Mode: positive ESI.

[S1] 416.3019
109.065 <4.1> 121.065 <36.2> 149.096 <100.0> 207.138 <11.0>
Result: Peaks explained: 207.138 C13H19O2+, 149.096 C10H13O+, 121.065 C8H9O+. Best ion formula, uncertain: C22H42NO6+. Confidence 0.67. Retention time: 5.6 min.

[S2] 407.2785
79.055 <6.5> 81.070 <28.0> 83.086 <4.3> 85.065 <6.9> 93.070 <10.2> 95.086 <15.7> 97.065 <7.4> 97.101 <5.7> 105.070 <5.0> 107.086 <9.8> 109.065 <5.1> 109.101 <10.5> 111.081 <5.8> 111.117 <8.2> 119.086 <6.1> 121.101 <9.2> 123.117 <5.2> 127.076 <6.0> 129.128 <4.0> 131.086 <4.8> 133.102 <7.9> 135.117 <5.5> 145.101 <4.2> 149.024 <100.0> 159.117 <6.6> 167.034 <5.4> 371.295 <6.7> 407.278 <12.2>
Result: Fragment formulas: 149.024 C8H5O3+, 109.101 C8H13+, 107.086 C8H11+, 95.086 C7H11+, 93.070 C7H9+, 81.070 C6H9+. C24H39O5+; most likely C24H38O5 as [M+H]+. No structure assigned. Confidence 0.92. Retention time: 6.9 min.

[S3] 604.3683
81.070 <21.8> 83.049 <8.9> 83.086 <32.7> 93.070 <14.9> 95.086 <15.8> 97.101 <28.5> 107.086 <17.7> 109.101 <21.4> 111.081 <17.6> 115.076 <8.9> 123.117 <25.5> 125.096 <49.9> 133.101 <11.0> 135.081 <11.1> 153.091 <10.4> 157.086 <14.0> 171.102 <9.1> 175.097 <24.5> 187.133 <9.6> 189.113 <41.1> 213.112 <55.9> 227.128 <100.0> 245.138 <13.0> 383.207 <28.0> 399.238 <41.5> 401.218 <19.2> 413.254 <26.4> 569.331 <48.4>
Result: C30H54NO11+; most likely C30H50O11 as [M+NH4]+. No structure assigned. Confidence 0.97. Retention time: 5.4 min.

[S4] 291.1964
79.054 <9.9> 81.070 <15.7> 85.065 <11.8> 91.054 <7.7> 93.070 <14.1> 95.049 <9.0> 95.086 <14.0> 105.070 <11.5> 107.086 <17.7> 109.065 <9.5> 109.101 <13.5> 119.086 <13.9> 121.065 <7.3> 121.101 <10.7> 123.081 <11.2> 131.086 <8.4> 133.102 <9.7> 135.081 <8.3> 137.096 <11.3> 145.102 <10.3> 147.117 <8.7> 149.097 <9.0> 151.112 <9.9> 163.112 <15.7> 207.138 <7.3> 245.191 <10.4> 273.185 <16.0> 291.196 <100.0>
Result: Peaks explained: 273.185 C18H25O2+, 163.112 C11H15O+, 107.086 C8H11+, 81.070 C6H9+. Level 3: related to the [M+H-H2O]+ ion of FA 18:4+1O, CCC=CCC1C(=O)C=CC1CCCCCCCC(=O)O, with +O (+15.9949 Da). Ion formula C18H27O3+. The formula is firmer than the structure. Retention time: 5.3 min.

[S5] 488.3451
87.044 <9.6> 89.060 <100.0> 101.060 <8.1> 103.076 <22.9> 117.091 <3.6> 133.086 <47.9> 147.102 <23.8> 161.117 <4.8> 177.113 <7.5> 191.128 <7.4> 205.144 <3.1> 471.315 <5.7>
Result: C22H50NO10+; most likely C22H46O10 as [M+NH4]+. No structure assigned. Confidence 0.96. Retention time: 3.4 min.
Structure candidates for C22H46O10 [M+NH4]+, most likely first: CCCOCCOCCOCCOCCOCCOCCOCCOCCOCCOC: 28%; COCCOCCOCCOCCOCCOCCOCCOCCOCCOC(C)C: 11%; none of these: 61%

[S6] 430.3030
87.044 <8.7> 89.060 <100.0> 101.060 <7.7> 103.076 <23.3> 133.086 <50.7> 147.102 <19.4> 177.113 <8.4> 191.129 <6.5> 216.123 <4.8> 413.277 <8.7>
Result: Fragment formulas: 133.086 C6H13O3+, 89.060 C4H9O2+. C19H44NO9+; most likely C19H40O9 as [M+NH4]+. No structure assigned. Confidence 0.98. Retention time: 3.1 min.

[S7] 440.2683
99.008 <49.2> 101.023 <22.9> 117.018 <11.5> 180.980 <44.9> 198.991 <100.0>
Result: Fragments: 198.991 C4H7O7S+, 99.008 C4H3O3+. Tentative: Docusate (C20H38O7S, [M+NH4]+), C(=O)(OCC(CC)CCCC)C(CC(=O)OCC(CC)CCCC)S(=O)(=O)O, or a close isomer. Retention time: 6.0 min.

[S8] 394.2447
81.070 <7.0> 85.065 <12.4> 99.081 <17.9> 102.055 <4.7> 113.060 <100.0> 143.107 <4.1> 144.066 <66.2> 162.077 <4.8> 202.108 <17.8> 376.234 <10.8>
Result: Fragments: 376.234 C18H34NO7+, 202.108 C9H16NO4+, 144.066 C6H10NO3+, 113.060 C6H9O2+, 99.081 C6H11O+, 85.065 C5H9O+. Precursor ion composition C18H36NO8+; no structure assigned. Retention time: 3.2 min.

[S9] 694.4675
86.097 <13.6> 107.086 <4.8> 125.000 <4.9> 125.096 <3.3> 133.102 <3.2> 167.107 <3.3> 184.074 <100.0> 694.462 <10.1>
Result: Ion formula C35H69NO10P+; adduct and structure open. Likely class: Glycerophospholipids. Confidence 0.99. Retention time: 6.9 min.

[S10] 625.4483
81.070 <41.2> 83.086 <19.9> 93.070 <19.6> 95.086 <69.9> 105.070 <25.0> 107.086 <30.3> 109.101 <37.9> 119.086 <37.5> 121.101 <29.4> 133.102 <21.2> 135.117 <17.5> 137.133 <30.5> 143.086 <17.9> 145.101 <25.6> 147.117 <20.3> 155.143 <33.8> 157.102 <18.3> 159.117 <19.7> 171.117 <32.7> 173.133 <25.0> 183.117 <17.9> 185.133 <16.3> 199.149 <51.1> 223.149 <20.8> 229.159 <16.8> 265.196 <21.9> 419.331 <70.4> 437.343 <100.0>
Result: Fragments: 437.343 C30H45O2+, 419.331 C30H43O+. Ion formula C39H61O6+; adduct and structure open. Confidence 0.93. Retention time: 7.1 min.

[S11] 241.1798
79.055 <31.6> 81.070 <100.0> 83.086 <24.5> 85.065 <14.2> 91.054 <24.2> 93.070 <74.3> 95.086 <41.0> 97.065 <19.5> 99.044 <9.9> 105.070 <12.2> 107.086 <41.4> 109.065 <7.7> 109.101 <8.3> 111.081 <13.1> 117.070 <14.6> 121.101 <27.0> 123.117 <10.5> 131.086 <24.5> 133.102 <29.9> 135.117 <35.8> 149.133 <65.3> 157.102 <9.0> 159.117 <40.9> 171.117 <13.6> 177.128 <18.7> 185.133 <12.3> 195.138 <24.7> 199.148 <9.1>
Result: Main product ions: 149.133 C11H17+, 93.070 C7H9+, 81.070 C6H9+. Ion formula C14H25O3+; adduct and structure open. Confidence 0.98. Retention time: 5.1 min.

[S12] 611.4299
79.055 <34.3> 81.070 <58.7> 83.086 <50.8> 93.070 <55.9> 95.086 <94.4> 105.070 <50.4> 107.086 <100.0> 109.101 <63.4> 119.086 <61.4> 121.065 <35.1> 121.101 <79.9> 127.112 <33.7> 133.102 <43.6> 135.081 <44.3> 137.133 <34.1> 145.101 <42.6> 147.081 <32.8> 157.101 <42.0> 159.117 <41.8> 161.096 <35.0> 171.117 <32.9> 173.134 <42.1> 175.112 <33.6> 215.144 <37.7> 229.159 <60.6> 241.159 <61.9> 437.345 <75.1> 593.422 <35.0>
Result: Fragment formulas: 437.345 C30H45O2+, 241.159 C17H21O+, 119.086 C9H11+, 109.101 C8H13+, 107.086 C8H11+, 95.086 C7H11+. Ion formula C38H59O6+; adduct and structure open. Confidence 0.93. Retention time: 6.9 min.

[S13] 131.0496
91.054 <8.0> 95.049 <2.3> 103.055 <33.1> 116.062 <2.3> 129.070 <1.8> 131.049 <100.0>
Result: Ion formula C9H7O+; adduct and structure open. Confidence 1.00. Retention time: 2.6 min.

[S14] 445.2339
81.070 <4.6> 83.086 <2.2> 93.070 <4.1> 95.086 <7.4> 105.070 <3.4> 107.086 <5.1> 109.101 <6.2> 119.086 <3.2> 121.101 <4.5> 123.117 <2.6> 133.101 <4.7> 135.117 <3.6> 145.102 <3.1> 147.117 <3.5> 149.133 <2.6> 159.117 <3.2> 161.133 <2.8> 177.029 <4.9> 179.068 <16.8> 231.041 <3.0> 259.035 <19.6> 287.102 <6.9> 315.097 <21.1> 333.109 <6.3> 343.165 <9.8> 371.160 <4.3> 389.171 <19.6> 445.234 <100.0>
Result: Assigned ions: 315.097 C12H21NaO6P+, 259.035 C8H13NaO6P+. C20H39NaO7P+; most likely C20H39O7P as [M+Na]+. No structure assigned. Confidence 0.91. Retention time: 6.8 min.
Structure candidates for C20H39O7P [M+Na]+, most likely first: dibutyl 2-dibutoxyphosphorylbutanedioate, CCCCOC(=O)CC(C(=O)OCCCC)P(=O)(OCCCC)OCCCC: 54%; CC(C)COC(=O)CC(C(=O)OCC(C)C)P(=O)(OCC(C)C)OCC(C)C (in silico): 6%; none of these: 40%

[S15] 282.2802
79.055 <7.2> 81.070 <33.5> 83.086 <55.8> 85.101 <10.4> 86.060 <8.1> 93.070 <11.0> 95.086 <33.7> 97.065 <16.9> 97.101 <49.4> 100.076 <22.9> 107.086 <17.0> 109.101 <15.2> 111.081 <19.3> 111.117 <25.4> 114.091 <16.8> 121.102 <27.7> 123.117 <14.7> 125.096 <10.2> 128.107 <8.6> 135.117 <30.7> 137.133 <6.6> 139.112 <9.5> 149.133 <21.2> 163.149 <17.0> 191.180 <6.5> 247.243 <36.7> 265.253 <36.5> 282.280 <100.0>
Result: Losses: H3N (ammonia) to 265.253. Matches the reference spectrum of FA 18:1 amide: C18H35NO, ion [M+H]+. Retention time: 7.2 min.

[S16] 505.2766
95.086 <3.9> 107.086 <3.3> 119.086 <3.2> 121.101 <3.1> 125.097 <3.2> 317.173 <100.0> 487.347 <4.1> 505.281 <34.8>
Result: C26H42NaO8+; most likely C26H42O8 as [M+Na]+. No structure assigned. Confidence 0.94. Retention time: 5.1 min.

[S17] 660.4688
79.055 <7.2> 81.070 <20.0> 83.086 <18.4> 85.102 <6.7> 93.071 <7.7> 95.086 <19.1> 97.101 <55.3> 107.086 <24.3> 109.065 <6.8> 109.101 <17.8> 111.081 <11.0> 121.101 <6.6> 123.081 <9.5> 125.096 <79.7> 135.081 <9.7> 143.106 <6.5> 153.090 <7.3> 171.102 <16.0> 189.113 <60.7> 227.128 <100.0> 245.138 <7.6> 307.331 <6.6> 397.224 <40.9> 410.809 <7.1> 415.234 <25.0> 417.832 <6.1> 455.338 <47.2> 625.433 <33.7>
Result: Fragment formulas: 227.128 C12H19O4+, 189.113 C9H17O4+. C35H66NO10+; most likely C35H62O10 as [M+NH4]+. No structure assigned. Confidence 0.96. Retention time: 7.7 min.

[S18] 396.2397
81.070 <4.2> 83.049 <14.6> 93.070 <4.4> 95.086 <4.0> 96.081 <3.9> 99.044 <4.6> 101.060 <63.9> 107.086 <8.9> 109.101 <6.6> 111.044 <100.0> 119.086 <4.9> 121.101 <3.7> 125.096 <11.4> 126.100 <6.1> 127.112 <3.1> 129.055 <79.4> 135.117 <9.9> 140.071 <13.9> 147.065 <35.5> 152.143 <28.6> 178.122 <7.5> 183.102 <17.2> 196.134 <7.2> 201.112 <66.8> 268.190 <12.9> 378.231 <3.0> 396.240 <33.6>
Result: Assigned ions: 201.112 C10H17O4+, 152.143 C10H18N+, 147.065 C6H11O4+, 129.055 C6H9O3+, 111.044 C6H7O2+, 101.060 C5H9O2+. Best formula C21H33NO6 as [M+H]+; not identified further. Retention time: 4.7 min.

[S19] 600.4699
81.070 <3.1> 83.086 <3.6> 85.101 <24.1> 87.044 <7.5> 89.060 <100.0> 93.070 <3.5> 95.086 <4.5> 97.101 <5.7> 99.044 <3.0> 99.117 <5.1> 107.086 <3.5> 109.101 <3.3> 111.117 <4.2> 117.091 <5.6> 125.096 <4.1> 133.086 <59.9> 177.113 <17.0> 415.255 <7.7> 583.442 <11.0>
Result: Peaks explained: 583.442 C30H63O10+, 415.255 C18H39O10+, 177.113 C8H17O4+, 133.086 C6H13O3+, 89.060 C4H9O2+, 85.101 C6H13+. Level 3: C30H62O10 | [M+NH4]+ | Polidocanol or isomer | C(CC)CCCCCCCCCOCCOCCOCCOCCOCCOCCOCCOCCOCCO Branching and double-bond position are not determined by this spectrum. Retention time: 6.3 min.

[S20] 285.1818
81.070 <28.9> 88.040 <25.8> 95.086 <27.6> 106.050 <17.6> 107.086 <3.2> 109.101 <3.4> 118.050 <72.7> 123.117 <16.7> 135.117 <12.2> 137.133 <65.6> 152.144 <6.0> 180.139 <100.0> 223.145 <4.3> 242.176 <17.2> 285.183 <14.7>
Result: Fragments: 180.139 C11H18NO+, 137.133 C10H17+, 118.050 C4H8NO3+. Ion formula C14H25N2O4+; adduct and structure open. Confidence 0.99. Retention time: 3.6 min.

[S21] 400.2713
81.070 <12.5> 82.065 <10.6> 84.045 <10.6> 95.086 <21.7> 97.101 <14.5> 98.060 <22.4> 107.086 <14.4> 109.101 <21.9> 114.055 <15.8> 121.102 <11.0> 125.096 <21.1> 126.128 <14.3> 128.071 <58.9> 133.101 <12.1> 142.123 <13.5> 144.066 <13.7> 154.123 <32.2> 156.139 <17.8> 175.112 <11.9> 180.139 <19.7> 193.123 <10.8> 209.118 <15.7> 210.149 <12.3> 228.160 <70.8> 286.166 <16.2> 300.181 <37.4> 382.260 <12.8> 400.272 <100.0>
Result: Fragments: 228.160 C12H22NO3+, 128.071 C6H10NO2+. Formula only (level 4): C21H37NO6, [M+H]+. Retention time: 5.1 min.

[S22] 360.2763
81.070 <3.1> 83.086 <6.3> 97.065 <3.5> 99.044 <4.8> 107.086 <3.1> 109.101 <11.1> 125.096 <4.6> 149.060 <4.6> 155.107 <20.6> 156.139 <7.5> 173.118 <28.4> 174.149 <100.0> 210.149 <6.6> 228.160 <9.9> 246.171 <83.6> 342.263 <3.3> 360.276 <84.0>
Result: Main product ions: 246.171 C12H24NO4+, 174.149 C9H20NO2+. C19H38NO5+ fits the precursor and fragments; [M+H]+ of C19H37NO5. Structure not assigned. Retention time: 3.7 min.

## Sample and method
Source given for the study: Homo sapiens
Instrument: Q Exactive
Setting: house
Extract: ethanol
Material: surface swab
Study: Homechem LCMS data
